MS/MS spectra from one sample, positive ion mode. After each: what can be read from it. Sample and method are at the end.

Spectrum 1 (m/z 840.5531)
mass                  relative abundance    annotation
184.0734              15
655.5539              14                    C42H73NO4+•
699.5353              100                   C47H71O4+
Result: The ion is C49H79NO8P+. Class: Glycerophospholipids. Estimated probability 0.96. Eluted at 1055 s.

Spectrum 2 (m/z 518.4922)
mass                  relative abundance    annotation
250.2529              7                     C17H32N+
262.2531              100                   C18H32N+
280.2636              14                    C18H34NO+
500.4824              5                     C34H62NO+ (loss of H2O)
518.4936              25                    precursor
Result: The ion is C34H64NO2+. Estimated probability 1.00. Eluted at 1068 s.

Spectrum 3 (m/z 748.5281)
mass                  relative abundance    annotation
95.0861               5                     C7H11+
119.0857              5                     C9H11+
184.0734              12
203.1796              10                    C15H23+
269.2263              6                     C20H29+
361.2736              100                   C23H37O3+
388.2611              36                    C20H39NO4P+
607.5078              10                    C41H67O3+
Result: The ion is C43H75NO7P+. Class: Glycerophospholipids. Estimated probability 0.96. Eluted at 1059 s.

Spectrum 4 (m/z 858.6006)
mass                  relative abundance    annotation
116.0709              7                     C5H10NO2+
184.0735              100
207.9982              18
627.5341              4                     C41H71O4+
628.5383              28
673.5178              4
Result: [M+H]+ of PC 42:8, C50H84NO8P (rule-based lipid annotation). Eluted at 1067 s.

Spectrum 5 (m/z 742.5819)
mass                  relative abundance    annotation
184.0734              10
250.2527              5                     C17H32N+
262.2530              50                    C18H32N+
264.2684              20                    C18H34N+
280.2630              6                     C18H34NO+
282.2805              4                     C18H36NO+
300.2895              7                     C18H38NO2+
532.5091              21                    C35H66NO2+
544.5091              100                   C36H66NO2+
546.5244              12                    C36H68NO2+
562.5194              61                    C36H68NO3+
724.5726              17                    C42H78NO8+ (loss of H2O)
Result: C42H80NO9+; most likely C42H79NO9 as [M+H]+. No structure assigned. Class: Sphingolipids. Estimated probability 0.99. Eluted at 1056 s.

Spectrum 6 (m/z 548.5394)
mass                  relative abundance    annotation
252.2685              7                     C17H34N+
264.2686              100                   C18H34N+
282.2792              15                    C18H36NO+
530.5300              7                     C36H68NO+ (loss of H2O)
548.5402              29                    precursor
Result: The ion is C36H70NO2+. Class: Sphingolipids. Estimated probability 1.00. Eluted at 1033 s.

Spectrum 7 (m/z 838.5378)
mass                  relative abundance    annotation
88.0399               8                     C3H6NO2+
116.0709              36                    C5H10NO2+
577.5194              14                    C37H69O4+
578.5226              79
653.5433              4
697.5197              100                   C47H69O4+
Result: PE 44:11, C49H76NO8P, [M+H]+; phosphatidylethanolamine by its class-specific fragments. Eluted at 1034 s.

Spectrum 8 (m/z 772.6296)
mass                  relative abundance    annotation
184.0735              23
247.2423              5                     C18H31+
252.2691              5                     C17H34N+
264.2687              64                    C18H34N+
282.2796              6                     C18H36NO+
328.3202              10                    C20H42NO2+
383.2585              12                    C25H35O3+
385.2740              55                    C25H37O3+
388.2610              19                    C24H36O4+•
562.5562              25                    C37H72NO2+
574.5560              100                   C38H72NO2+
576.5701              11                    C38H74NO2+
592.5665              59                    C38H74NO3+
754.6198              18                    C44H84NO8+ (loss of H2O)
Result: Lipid HexCer 38:1;O3 (C44H85NO9, [M+H]+); chains and positions are not fixed. Estimated probability 0.91. Eluted at 1065 s.

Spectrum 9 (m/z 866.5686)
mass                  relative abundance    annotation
184.0735              16
385.2740              12                    C25H37O3+
725.5511              100                   C49H73O4+
Result: The ion is C51H81NO8P+. Class: Glycerophospholipids. Estimated probability 0.94. Eluted at 1065 s.

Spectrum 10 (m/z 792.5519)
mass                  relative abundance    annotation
184.0734              100
264.2684              28                    C18H34N+
265.2726              8
266.2765              7
267.2688              7                     C18H35O+
313.2739              25                    C19H37O3+
339.2900              12                    C21H39O3+
385.2733              30                    C25H37O3+
532.5366              10
651.5293              20
710.5901              9
712.5999              22
Result: The ion is C45H79NO8P+. Class: Glycerophospholipids. Estimated probability 0.98. Eluted at 1035 s.

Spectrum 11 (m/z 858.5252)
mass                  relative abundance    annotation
184.0734              51
185.0774              4
207.9982              100                   C3H8NNaO6P+
651.5344              12
673.5167              27
771.4941              7
858.5188              13                    precursor
Result: C46H78NNaO10P+; most likely C46H78NO10P as [M+Na]+. No structure assigned. Class: Glycerophospholipids. Estimated probability 0.94. Eluted at 1037 s.

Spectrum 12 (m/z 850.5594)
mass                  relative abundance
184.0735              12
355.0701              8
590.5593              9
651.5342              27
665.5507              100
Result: phosphatidylserine; PS 41:6; C47H80NO10P; [M+H]+. Eluted at 1065 s.

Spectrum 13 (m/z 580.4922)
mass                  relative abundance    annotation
57.0709               4
191.1076              8                     C12H15O2+
229.1590              15                    C16H21O+
247.1696              18                    C16H23O2+
249.1844              4                     C16H25O2+
257.1536              12                    C17H21O2+
262.2529              13                    C18H32N+
275.1640              100                   C17H23O3+
293.1742              60                    C17H25O4+
311.1852              31                    C17H27O5+
517.4616              38                    C34H61O3+ (loss of CH5NO2)
518.4922              7                     C34H64NO2+ (loss of CH2O3)
562.5187              7
563.4671              14                    C35H63O5+ (loss of NH3)
Result: C35H66NO5+; most likely C35H62O5 as [M+NH4]+. No structure assigned. Estimated probability 0.84. Eluted at 1070 s.

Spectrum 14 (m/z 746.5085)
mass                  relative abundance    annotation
81.0706               5                     C6H9+
93.0705               5                     C7H9+
95.0860               5                     C7H11+
119.0858              5                     C9H11+
184.0734              14
362.2454              24                    C18H37NO4P+
364.2612              16
383.2581              60
385.2737              100                   C25H37O3+
605.4907              7
Result: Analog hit: PE O-40:7 | [M+H]+ | delta -30.0470 | -C2H6. Ion C43H73NO7P+, neutral C43H72NO7P. Treat the relationship as a lead only. Eluted at 1049 s.

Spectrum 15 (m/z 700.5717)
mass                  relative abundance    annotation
264.2687              100                   C18H34N+
282.2790              7                     C18H36NO+
490.4980              6                     C33H64NO+
502.4988              29                    C34H64NO+
504.5127              4                     C34H66NO+
520.5091              69                    C34H66NO2+
682.5620              38                    C40H76NO7+ (loss of H2O)
Result: Fragments are those of a hexosylceramide. Mass fits HexCer 18:1;O2/16:0, C40H77NO8, as [M+H]+. Double-bond positions are not determined. Eluted at 1062 s.

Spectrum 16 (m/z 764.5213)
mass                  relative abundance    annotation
184.0735              6
337.2737              19                    C21H37O3+
339.2895              13                    C21H39O3+
623.5038              100                   C41H67O4+
Result: The ion is C43H75NO8P+. Class: Glycerophospholipids. Estimated probability 0.99. Eluted at 1036 s.

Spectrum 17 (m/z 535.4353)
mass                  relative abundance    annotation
70.9498               5
70.9541               11
167.0707              4                     C9H11O3+
181.0495              50                    C9H9O4+
183.0659              6                     C9H11O4+
199.0602              21                    C9H11O5+
227.0914              27                    C11H15O5+
415.3214              7
433.3316              82                    C27H45O4+
451.3407              4                     C27H47O5+ (loss of C6H12)
479.3732              100                   C29H51O5+ (loss of C4H8)
Result: C33H59O5+; most likely C33H58O5 as [M+H]+. No structure assigned. Class: Benzene and substituted derivatives. Estimated probability 0.95. Eluted at 1032 s.

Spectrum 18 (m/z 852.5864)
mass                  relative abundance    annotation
70.9564               10
184.0736              27
264.2690              42                    C18H34N+
328.3203              7                     C20H42NO2+
562.5556              16                    C37H72NO2+
574.5565              100                   C38H72NO2+
576.5734              13                    C38H74NO2+
592.5664              61                    C38H74NO3+
667.5613              24
754.6198              51                    C44H84NO8+ (loss of H2O4S)
Result: C44H86NO12S+; most likely C44H85NO12S as [M+H]+. No structure assigned. Class: Sphingolipids. Estimated probability 0.92. Eluted at 1065 s.

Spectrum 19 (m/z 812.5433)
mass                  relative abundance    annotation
184.0734              9
313.2737              28                    C19H37O3+
341.3049              6                     C21H41O3+
342.3084              6
537.5244              23                    C35H69O3+
628.5380              6
629.5479              100                   C41H73O4+
Result: The ion is C44H79NO10P+. Class: Glycerophospholipids. Estimated probability 0.95. Eluted at 1067 s.

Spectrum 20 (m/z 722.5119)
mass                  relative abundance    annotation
95.0860               5                     C7H11+
107.0860              4                     C8H11+
131.0858              4                     C10H11+
184.0734              29
185.0774              6
201.1640              6                     C15H21+
279.2687              5                     C19H35O+
359.2581              100                   C23H35O3+
361.2731              8                     C23H37O3+
364.2612              33                    C18H39NO4P+
581.4915              6
Result: The ion is C41H73NO7P+. Class: Glycerophospholipids. Estimated probability 1.00. Eluted at 1062 s.

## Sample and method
Organism or sample type: Mus musculus
MS platform: Q Exactive
Genotype: wild type
Extract: chloroform lipid extract, 3x diluted
Material: whole brain
Dataset: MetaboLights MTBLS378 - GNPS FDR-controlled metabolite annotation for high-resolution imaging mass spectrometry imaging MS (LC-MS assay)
